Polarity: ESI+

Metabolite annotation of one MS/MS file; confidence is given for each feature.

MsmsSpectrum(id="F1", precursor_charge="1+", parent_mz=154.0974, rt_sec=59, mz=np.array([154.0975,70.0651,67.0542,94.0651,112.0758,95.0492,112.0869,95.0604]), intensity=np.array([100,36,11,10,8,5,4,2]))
Composition C7H12N3O+; not identified further. (p = 0.99).
Annotated peaks: 67.0542 C5H7+; 70.0651 C4H8N+; 94.0651 C6H8N+; 95.0492 C6H7O+; 95.0604 C5H7N2+; 112.0758 C6H10NO+; 112.0869 C5H10N3+; 154.0975 C7H12N3O+ precursor

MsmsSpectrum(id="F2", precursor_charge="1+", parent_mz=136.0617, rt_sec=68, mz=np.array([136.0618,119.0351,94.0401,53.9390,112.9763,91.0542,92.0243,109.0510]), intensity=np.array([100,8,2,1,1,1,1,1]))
Level 4: C5H5N5 | [M+H]+.
Annotated peaks: 92.0243 C4H2N3+; 94.0401 C4H4N3+; 109.0510 C4H5N4+; 119.0351 C5H3N4+; 136.0618 C5H6N5+ precursor

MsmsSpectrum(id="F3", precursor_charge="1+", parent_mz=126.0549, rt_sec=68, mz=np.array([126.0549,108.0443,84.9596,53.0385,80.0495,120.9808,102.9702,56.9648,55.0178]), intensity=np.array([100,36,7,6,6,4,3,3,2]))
Ion C6H8NO2+, likely [M+H]+ of C6H7NO2; structure open. Class: Phenols. (p = 0.92).
Annotated peaks: 53.0385 C4H5+; 55.0178 C3H3O+; 80.0495 C5H6N+; 108.0443 C6H6NO+; 126.0549 C6H8NO2+ precursor
Candidates for C6H7NO2 [M+H]+, with the chance of each: 4-aminobenzene-1,3-diol, Nc1ccc(O)cc1O, p=14%; 4-Aminocatechol, Nc1ccc(O)c(O)c1, p=12%; 3-aminobenzene-1,2-diol, Nc1cccc(O)c1O, p=7%; 2-aminobenzene-1,3-diol, Nc1c(O)cccc1O, p=5%; aminohydroquinone, Nc1cc(O)ccc1O, p=4%; other, p=58%

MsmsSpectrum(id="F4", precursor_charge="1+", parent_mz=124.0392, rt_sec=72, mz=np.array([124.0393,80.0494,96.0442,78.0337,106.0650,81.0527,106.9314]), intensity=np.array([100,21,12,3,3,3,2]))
Composition C6H6NO2+; not identified further. Class: Pyridines and derivatives. (p = 1.00).
Annotated peaks: 78.0337 C5H4N+; 80.0494 C5H6N+; 96.0442 C5H6NO+; 124.0393 C6H6NO2+ precursor

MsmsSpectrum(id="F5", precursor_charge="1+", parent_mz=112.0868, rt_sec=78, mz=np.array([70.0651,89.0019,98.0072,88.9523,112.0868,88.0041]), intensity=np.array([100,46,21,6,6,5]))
Composition C5H10N3+; not identified further. May be an in-source fragment. (p = 0.98).
Annotated peaks: 70.0651 C4H8N+; 112.0868 C5H10N3+ precursor

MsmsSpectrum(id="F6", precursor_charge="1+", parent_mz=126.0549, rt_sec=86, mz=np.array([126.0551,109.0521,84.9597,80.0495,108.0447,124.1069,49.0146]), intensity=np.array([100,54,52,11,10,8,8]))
Ion C6H8NO2+, likely [M+H]+ of C6H7NO2; structure open. (p = 0.96).
Annotated peaks: 80.0495 C5H6N+; 108.0447 C6H6NO+; 109.0521 C6H7NO+•; 126.0551 C6H8NO2+ precursor
Candidates for C6H7NO2 [M+H]+, with the chance of each: mepiroxol, [O-][n+]1cccc(CO)c1, p=31%; 2H-oxazocin-5-ol, Oc1ccco[nH]cc1, p=4%; Cc1cccc(O)[n+]1[O-], p=3%; other, p=62%

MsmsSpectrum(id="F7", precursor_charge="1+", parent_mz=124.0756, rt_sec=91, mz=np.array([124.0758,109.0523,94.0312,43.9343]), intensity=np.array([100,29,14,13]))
Ion C7H10NO+, likely [M+H]+ of C7H9NO; structure open. (p = 0.98).
Annotated peaks: 109.0523 C6H7NO+•; 124.0758 C7H10NO+ precursor
Candidates for C7H9NO [M+H]+, with the chance of each: o-Anisidine, COc1ccccc1N, p=27%; 4-(Methylamino)phenol, CNc1ccc(O)cc1, p=5%; 4-methoxy-2-methylidene-1H-pyridine, C=C1C=C(OC)C=CN1, p=4%; other, p=64%

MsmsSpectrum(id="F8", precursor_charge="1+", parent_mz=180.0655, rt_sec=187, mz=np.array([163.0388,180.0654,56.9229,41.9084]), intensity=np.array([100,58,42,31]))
Composition C9H10NO3+; not identified further. (p = 0.97).
Annotated peaks: 163.0388 C9H7O3+; 180.0654 C9H10NO3+ precursor

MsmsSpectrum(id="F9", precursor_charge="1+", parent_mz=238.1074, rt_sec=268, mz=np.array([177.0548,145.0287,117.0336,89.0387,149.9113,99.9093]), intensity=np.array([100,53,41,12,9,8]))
Composition C12H16NO4+; not identified further. Class: Cinnamic acids and derivatives. (p = 1.00).
Annotated peaks: 89.0387 C7H5+; 117.0336 C8H5O+; 145.0287 C9H5O2+; 177.0548 C10H9O3+

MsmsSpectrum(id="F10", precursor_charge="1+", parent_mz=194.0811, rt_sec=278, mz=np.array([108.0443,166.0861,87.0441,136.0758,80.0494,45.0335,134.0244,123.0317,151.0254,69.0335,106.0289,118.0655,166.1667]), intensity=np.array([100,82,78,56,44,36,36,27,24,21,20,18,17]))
Composition C10H12NO3+; not identified further. (p = 0.99).
Annotated peaks: 45.0335 C2H5O+; 69.0335 C4H5O+; 80.0494 C5H6N+; 87.0441 C4H7O2+; 106.0289 C6H4NO+; 108.0443 C6H6NO+; 118.0655 C8H8N+; 123.0317 C6H5NO2+•; 134.0244 C7H4NO2+; 136.0758 C8H10NO+; 166.0861 C9H12NO2+
Candidates, with the chance of each: 4-[2-formyl-5-(hydroxymethyl)pyrrol-1-yl]butanoic acid, O=Cc1ccc(CO)n1CCCC(=O)O as [M+H-H2O]+, p=49%; CCC1C(=O)OCc2ccc(C=O)n21 as [M+H]+, p=9%; other, p=42%

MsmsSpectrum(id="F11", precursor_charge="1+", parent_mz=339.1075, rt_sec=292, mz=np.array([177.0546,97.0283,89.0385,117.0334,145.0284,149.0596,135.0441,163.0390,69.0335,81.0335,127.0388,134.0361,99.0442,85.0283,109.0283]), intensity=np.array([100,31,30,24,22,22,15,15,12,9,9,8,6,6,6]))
Composition C16H19O8+; not identified further. Class: Cinnamic acids and derivatives. (p = 1.00).
Annotated peaks: 69.0335 C4H5O+; 81.0335 C5H5O+; 85.0283 C4H5O2+; 89.0385 C7H5+; 97.0283 C5H5O2+; 99.0442 C5H7O2+; 109.0283 C6H5O2+; 117.0334 C8H5O+; 127.0388 C6H7O3+; 135.0441 C8H7O2+; 145.0284 C9H5O2+; 149.0596 C9H9O2+; 163.0390 C9H7O3+; 177.0546 C10H9O3+

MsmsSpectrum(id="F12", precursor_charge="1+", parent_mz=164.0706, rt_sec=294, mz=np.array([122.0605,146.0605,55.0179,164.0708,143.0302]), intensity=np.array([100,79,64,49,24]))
Ion C9H10NO2+, likely [M+H]+ of C9H9NO2; structure open. (p = 0.92).
Annotated peaks: 55.0179 C3H3O+; 122.0605 C7H8NO+; 146.0605 C9H8NO+; 164.0708 C9H10NO2+ precursor
Candidates for C9H9NO2 [M+H]+, with the chance of each: 4,5-dihydro-3H-1,5-benzoxazepin-2-one, O=C1CCNc2ccccc2O1, p=24%; O=C1CCc2cc(O)ccc2N1, p=12%; 7-Hydroxy-3,4-dihydrocarbostyril, O=C1CCc2ccc(O)cc2N1, p=9%; other, p=55%

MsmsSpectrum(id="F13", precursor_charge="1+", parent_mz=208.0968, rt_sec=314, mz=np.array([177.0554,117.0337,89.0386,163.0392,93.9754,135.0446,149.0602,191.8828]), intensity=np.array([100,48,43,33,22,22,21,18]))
Composition C11H14NO3+; not identified further. Class: Cinnamic acids and derivatives. (p = 0.98).
Annotated peaks: 89.0386 C7H5+; 117.0337 C8H5O+; 135.0446 C8H7O2+; 149.0602 C9H9O2+; 163.0392 C9H7O3+; 177.0554 C10H9O3+

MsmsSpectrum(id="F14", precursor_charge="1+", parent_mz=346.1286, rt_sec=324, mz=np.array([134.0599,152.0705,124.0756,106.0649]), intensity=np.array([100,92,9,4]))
Ion C18H20NO6+, likely [M+H]+ of C18H19NO6; structure open. Class: Cinnamic acids and derivatives. (p = 0.99).
Annotated peaks: 106.0649 C7H8N+; 124.0756 C7H10NO+; 134.0599 C8H8NO+; 152.0705 C8H10NO2+
Candidates for C18H19NO6 [M+H]+, with the chance of each: COc1cc(C=CC(=O)OCc2cnc(C)c(O)c2CO)ccc1O (in silico), p=9%; COc1cc(C=CC(=O)OCc2c(CO)cnc(C)c2O)ccc1O (in silico), p=3%; other, p=88%

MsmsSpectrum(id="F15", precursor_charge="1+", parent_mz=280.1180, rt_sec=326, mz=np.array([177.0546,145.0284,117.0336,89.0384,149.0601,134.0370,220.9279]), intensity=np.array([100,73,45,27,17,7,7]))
Composition C14H18NO5+; not identified further. (p = 1.00).
Annotated peaks: 89.0384 C7H5+; 117.0336 C8H5O+; 145.0284 C9H5O2+; 149.0601 C9H9O2+; 177.0546 C10H9O3+

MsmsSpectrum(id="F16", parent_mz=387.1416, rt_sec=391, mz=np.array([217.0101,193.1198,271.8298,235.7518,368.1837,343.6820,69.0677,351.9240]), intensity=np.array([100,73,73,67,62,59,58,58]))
Unknown.

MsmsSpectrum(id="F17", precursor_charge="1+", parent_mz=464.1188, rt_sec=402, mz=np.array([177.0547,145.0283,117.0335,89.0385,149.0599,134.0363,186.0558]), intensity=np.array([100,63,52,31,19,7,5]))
Composition C21H22NO11+; not identified further. (p = 0.91).
Annotated peaks: 89.0385 C7H5+; 117.0335 C8H5O+; 145.0283 C9H5O2+; 149.0599 C9H9O2+; 177.0547 C10H9O3+; 186.0558 C11H8NO2+

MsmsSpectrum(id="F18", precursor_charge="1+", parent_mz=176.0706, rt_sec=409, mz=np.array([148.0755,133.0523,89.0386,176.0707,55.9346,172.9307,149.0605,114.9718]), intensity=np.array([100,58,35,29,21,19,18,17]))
Composition C10H10NO2+; not identified further. (p = 1.00).
Annotated peaks: 89.0386 C7H5+; 133.0523 C8H7NO+•; 148.0755 C9H10NO+; 149.0605 C9H9O2+; 176.0707 C10H10NO2+ precursor

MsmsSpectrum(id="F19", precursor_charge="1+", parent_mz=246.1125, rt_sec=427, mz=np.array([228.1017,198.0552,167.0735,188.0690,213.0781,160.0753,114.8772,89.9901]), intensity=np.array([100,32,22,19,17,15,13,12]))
Composition C14H16NO3+; not identified further. (p = 1.00).
Annotated peaks: 160.0753 C10H10NO+; 167.0735 C12H9N+•; 198.0552 C12H8NO2+; 213.0781 C13H11NO2+•; 228.1017 C14H14NO2+

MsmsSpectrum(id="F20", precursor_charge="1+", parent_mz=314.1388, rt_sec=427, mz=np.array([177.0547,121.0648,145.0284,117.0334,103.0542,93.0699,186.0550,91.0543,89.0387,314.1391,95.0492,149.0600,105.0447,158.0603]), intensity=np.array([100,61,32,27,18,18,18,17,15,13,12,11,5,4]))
Neutral formula C18H19NO4 ([M+H]+); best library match feruloyltyramine, SMILES c1(O)ccc(C=CC(=O)NCCc2ccc(O)cc2)cc1OC.
Annotated peaks: 89.0387 C7H5+; 91.0543 C7H7+ benzyl/tropylium; 93.0699 C7H9+; 95.0492 C6H7O+; 103.0542 C8H7+; 117.0334 C8H5O+; 121.0648 C8H9O+; 145.0284 C9H5O2+; 149.0600 C9H9O2+; 177.0547 C10H9O3+ feruloyl acylium; 314.1391 C18H20NO4+ precursor

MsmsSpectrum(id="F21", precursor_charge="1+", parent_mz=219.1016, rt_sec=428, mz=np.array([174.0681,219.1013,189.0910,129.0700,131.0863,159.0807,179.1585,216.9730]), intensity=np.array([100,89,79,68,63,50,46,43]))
Composition C13H15O3+; not identified further. (p = 1.00).
Annotated peaks: 129.0700 C10H9+; 131.0863 C10H11+; 159.0807 C11H11O+; 174.0681 C11H10O2+•; 189.0910 C12H13O2+; 219.1013 C13H15O3+ precursor

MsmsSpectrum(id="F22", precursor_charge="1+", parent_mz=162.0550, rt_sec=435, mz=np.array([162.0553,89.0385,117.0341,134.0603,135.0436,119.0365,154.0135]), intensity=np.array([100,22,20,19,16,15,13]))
Ion C9H8NO2+, likely [M+H]+ of C9H7NO2; structure open. (p = 0.98).
Annotated peaks: 89.0385 C7H5+; 117.0341 C8H5O+; 119.0365 C7H5NO+•; 134.0603 C8H8NO+; 135.0436 C8H7O2+; 162.0553 C9H8NO2+ precursor
Candidates for C9H7NO2 [M+H]+, with the chance of each: 4,6-Dihydroxyquinoline, O=c1cc[nH]c2ccc(O)cc12, p=17%; 3-(3,4-dihydroxyphenyl)prop-2-enenitrile, N#CC=Cc1ccc(O)c(O)c1, p=4%; other, p=79%

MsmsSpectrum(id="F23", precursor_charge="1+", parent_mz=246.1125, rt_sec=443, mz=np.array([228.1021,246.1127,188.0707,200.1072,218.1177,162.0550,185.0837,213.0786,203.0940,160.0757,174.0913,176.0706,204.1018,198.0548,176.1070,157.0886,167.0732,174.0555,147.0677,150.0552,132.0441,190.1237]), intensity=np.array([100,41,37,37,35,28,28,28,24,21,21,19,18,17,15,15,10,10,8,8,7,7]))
Composition C14H16NO3+; not identified further. (p = 1.00).
Annotated peaks: 132.0441 C8H6NO+; 150.0552 C8H8NO2+; 157.0886 C11H11N+•; 160.0757 C10H10NO+; 162.0550 C9H8NO2+; 167.0732 C12H9N+•; 174.0555 C10H8NO2+; 174.0913 C11H12NO+; 176.0706 C10H10NO2+; 176.1070 C11H14NO+; 185.0837 C12H11NO+•; 188.0707 C11H10NO2+; 198.0548 C12H8NO2+; 200.1072 C13H14NO+; 203.0940 C12H13NO2+•; 204.1018 C12H14NO2+; 213.0786 C13H11NO2+•; 218.1177 C13H16NO2+; 228.1021 C14H14NO2+; 246.1127 C14H16NO3+ precursor

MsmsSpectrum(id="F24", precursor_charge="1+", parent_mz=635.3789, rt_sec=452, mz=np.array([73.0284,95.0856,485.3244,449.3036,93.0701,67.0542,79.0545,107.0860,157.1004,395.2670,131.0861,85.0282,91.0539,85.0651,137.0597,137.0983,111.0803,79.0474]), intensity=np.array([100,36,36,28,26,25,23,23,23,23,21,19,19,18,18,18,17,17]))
Composition C35H55O10+; not identified further. Class: Steroids and steroid derivatives. (p = 0.98).
Annotated peaks: 67.0542 C5H7+; 73.0284 C3H5O2+; 79.0545 C6H7+; 85.0282 C4H5O2+; 85.0651 C5H9O+; 91.0539 C7H7+; 93.0701 C7H9+; 95.0856 C7H11+; 107.0860 C8H11+; 111.0803 C7H11O+; 131.0861 C10H11+; 137.0597 C8H9O2+; 157.1004 C12H13+
Candidates for C35H54O10 [M+H]+, with the chance of each: CC1CC2(OC3CC4(C)C5CCC6C(C)(C)C(OC7OCC(O)C(O)C7O)CCC67CC57CC(O)C4(C)C13)OC(O)C1(C)OC21, p=11%; CC1C2OC(C)(C)C(O)C2(O)OC2C1C1(C)CCC34CC35CCC(OC3OCC(O)C(O)C3O)C(C)(C)C5CC=C4C1(C)C2O, p=6%; CC1C(O)C2OC3(OC2C(C)(C)O)C1C1(C)CCC24CC25CCC(OC2OCC(O)C(O)C2O)C(C)(C)C5CC=C4C1(C)C3O (in silico), p=6%; other, p=77%

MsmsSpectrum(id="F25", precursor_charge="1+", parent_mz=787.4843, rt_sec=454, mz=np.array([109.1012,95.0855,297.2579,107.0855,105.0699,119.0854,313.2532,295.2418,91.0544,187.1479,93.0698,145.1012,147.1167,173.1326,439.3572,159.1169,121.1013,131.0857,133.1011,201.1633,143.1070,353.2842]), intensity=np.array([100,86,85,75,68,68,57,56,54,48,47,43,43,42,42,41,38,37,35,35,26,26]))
Ion C41H71O14+, likely [M+H]+ of C41H70O14; structure open. (p = 0.96).
Annotated peaks: 91.0544 C7H7+; 93.0698 C7H9+; 95.0855 C7H11+; 105.0699 C8H9+; 107.0855 C8H11+; 109.1012 C8H13+; 119.0854 C9H11+; 121.1013 C9H13+; 131.0857 C10H11+; 133.1011 C10H13+; 143.1070 C8H15O2+; 145.1012 C11H13+; 147.1167 C11H15+; 159.1169 C12H15+; 173.1326 C13H17+; 187.1479 C14H19+; 201.1633 C15H21+; 295.2418 C22H31+; 297.2579 C22H33+; 313.2532 C22H33O+; 353.2842 C25H37O+; 439.3572 C30H47O2+
